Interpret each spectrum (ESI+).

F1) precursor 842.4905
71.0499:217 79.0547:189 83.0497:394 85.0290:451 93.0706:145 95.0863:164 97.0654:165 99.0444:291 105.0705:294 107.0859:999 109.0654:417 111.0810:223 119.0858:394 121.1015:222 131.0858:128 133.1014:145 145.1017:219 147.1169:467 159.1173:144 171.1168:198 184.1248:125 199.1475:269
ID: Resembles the [M+NH4]+ spectrum of Hexopyranose, 1-O-[3-[(6-deoxyhexopyranosyl)oxy]-27-hydroxy-27,28-dioxours-12-en-28-yl]- (CC1CCC2(C(=O)OC3OC(CO)C(O)C(O)C3O)CCC3(C(=O)O)C(=CCC4C5(C)CCC(OC6OC(C)C(O)C(O)C6O)C(C)(C)C5CCC43C)C2C1C, m/z 812.4791); the precursor differs by +CH2O. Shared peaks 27, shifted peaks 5. So [M+NH4]+ of C43H68O15. The link is tentative. Observed at 7.5 min.
Peak formulas, by exact mass: 71.0499: C4H7O+; 79.0547: C6H7+; 83.0497: C5H7O+; 85.0290: C4H5O2+; 93.0706: C7H9+; 95.0863: C7H11+; 97.0654: C6H9O+; 99.0444: C5H7O2+; 105.0705: C8H9+; 107.0859: C8H11+; 109.0654: C7H9O+; 111.0810: C7H11O+; 119.0858: C9H11+; 121.1015: C9H13+; 131.0858: C10H11+; 133.1014: C10H13+; 145.1017: C11H13+; 147.1169: C11H15+; 159.1173: C12H15+; 171.1168: C13H15+

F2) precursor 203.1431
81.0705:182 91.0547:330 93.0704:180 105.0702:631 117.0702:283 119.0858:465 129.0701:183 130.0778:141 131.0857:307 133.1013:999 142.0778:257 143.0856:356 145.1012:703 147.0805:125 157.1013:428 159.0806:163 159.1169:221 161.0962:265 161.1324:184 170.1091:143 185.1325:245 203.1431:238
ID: Level 3: related to the [M+H-H2O]+ ion of 8a-methyl-3,5-dimethylidene-dodecahydronaphtho[2,3-b]furan-2-one, C=C1C(=O)OC2CC3(C)CCCC(=C)C3CC12, with -C (-12.0000 Da). 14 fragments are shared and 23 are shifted. Ion formula C14H19O+. Treat the relationship as a lead only. Observed at 7.9 min.
Peak formulas, by exact mass: 81.0705: C6H9+ (loss of C8H10O); 91.0547: C7H7+ (loss of C7H12O); 93.0704: C7H9+ (loss of C7H10O); 105.0702: C8H9+ (loss of C6H10O); 117.0702: C9H9+ (loss of C5H10O); 119.0858: C9H11+ (loss of C5H8O); 129.0701: C10H9+ (loss of C4H10O); 130.0778: C10H10+•; 131.0857: C10H11+ (loss of C4H8O); 133.1013: C10H13+ (loss of C4H6O); 142.0778: C11H10+•; 143.0856: C11H11+ (loss of C3H8O); 145.1012: C11H13+ (loss of C3H6O); 147.0805: C10H11O+ (loss of C4H8); 157.1013: C12H13+ (loss of C2H6O); 159.0806: C11H11O+ (loss of C3H8); 159.1169: C12H15+ (loss of C2H4O); 161.0962: C11H13O+ (loss of C3H6); 161.1324: C12H17+ (loss of C2H2O); 170.1091: C13H14+•; 185.1325: C14H17+ (loss of H2O); 203.1431: C14H19O+ precursor

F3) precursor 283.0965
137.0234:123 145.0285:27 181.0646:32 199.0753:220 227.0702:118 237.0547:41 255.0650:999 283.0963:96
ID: Composition C17H15O4+; not identified further. (p = 1.00). Observed at 8.2 min.
Peak formulas, by exact mass: 137.0234: C7H5O3+ (loss of C10H10O); 199.0753: C13H11O2+ (loss of C4H4O2); 227.0702: C14H11O3+ (loss of C3H4O); 237.0547: C15H9O3+ (loss of C2H6O); 255.0650: C15H11O4+ (loss of C2H4); 283.0963: C17H15O4+ precursor

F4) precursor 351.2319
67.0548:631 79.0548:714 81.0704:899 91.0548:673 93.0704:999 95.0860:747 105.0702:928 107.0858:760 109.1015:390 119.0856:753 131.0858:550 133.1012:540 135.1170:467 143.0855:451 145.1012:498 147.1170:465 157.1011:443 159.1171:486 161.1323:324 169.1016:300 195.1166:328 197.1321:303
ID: Composition C24H31O2+; not identified further. (p = 1.00). Observed at 7.9 min.
Peak formulas, by exact mass: 67.0548: C5H7+; 79.0548: C6H7+; 81.0704: C6H9+; 91.0548: C7H7+; 93.0704: C7H9+; 95.0860: C7H11+; 105.0702: C8H9+; 107.0858: C8H11+; 109.1015: C8H13+; 119.0856: C9H11+; 131.0858: C10H11+; 133.1012: C10H13+; 135.1170: C10H15+; 143.0855: C11H11+; 145.1012: C11H13+; 147.1170: C11H15+; 157.1011: C12H13+ (loss of C12H18O2); 159.1171: C12H15+ (loss of C12H16O2); 161.1323: C12H17+ (loss of C12H14O2); 169.1016: C13H13+ (loss of C11H18O2); 195.1166: C15H15+ (loss of C9H16O2); 197.1321: C15H17+ (loss of C9H14O2)
Possible structures (probability): 0.07 Bufalin, CC12CCC(O)CC1CCC1C2CCC2(C)C(c3ccc(=O)oc3)CCC12O as [M+H-2H2O]+; 0.04 CC1=CC2=CCC3C(C(O)CC4(C)C3C3CC3C43CCC(=O)O3)C2(C)CC1 as [M+H-H2O]+; 0.89 other

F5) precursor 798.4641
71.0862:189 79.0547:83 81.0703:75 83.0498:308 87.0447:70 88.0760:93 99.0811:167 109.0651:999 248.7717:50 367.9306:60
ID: Composition C41H68NO14+; not identified further. (p = 1.00). Observed at 7.3 min.
Peak formulas, by exact mass: 71.0862: C5H11+; 79.0547: C6H7+; 81.0703: C6H9+; 83.0498: C5H7O+; 87.0447: C4H7O2+; 88.0760: C4H10NO+; 99.0811: C6H11O+; 109.0651: C7H9O+

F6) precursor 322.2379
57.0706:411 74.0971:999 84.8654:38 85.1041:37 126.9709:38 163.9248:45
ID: Composition C19H32NO3+; not identified further. (p = 0.96). Observed at 7.4 min.
Peak formulas, by exact mass: 57.0706: C4H9+; 74.0971: C4H12N+
Possible structures (probability): 0.11 CC[N+](C)(C)CC1C(=O)OC23C(CCC4(C)OC42)C(C)CCC13 as [M]+; 0.03 3-(4-butoxy-3-ethoxyphenyl)-N-butylpropanamide, CCCCNC(=O)CCc1ccc(OCCCC)c(OCC)c1 as [M+H]+; 0.86 other

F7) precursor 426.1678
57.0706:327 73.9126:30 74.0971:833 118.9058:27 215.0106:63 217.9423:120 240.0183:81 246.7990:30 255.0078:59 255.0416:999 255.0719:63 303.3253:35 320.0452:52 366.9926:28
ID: No confident match or formula. Observed at 8.1 min.

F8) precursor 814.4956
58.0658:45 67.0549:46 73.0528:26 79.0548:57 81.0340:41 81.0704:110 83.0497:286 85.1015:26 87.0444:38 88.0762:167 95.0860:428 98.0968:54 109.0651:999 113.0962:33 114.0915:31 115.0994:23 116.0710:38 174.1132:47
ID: Composition C42H72NO14+; not identified further. Class: Fatty Acyls. (p = 0.99). Observed at 7.3 min.
Peak formulas, by exact mass: 58.0658: C3H8N+; 67.0549: C5H7+; 79.0548: C6H7+; 81.0340: C5H5O+; 81.0704: C6H9+; 83.0497: C5H7O+; 88.0762: C4H10NO+; 95.0860: C7H11+; 98.0968: C6H12N+; 109.0651: C7H9O+; 174.1132: C8H16NO3+

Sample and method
Instrument: Q Exactive HF
Preparation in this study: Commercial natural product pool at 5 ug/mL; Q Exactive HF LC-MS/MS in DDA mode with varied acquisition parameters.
Dose: 5 ug/mL
Material: commercial natural products pool
Method: DDA, NCE 50
Data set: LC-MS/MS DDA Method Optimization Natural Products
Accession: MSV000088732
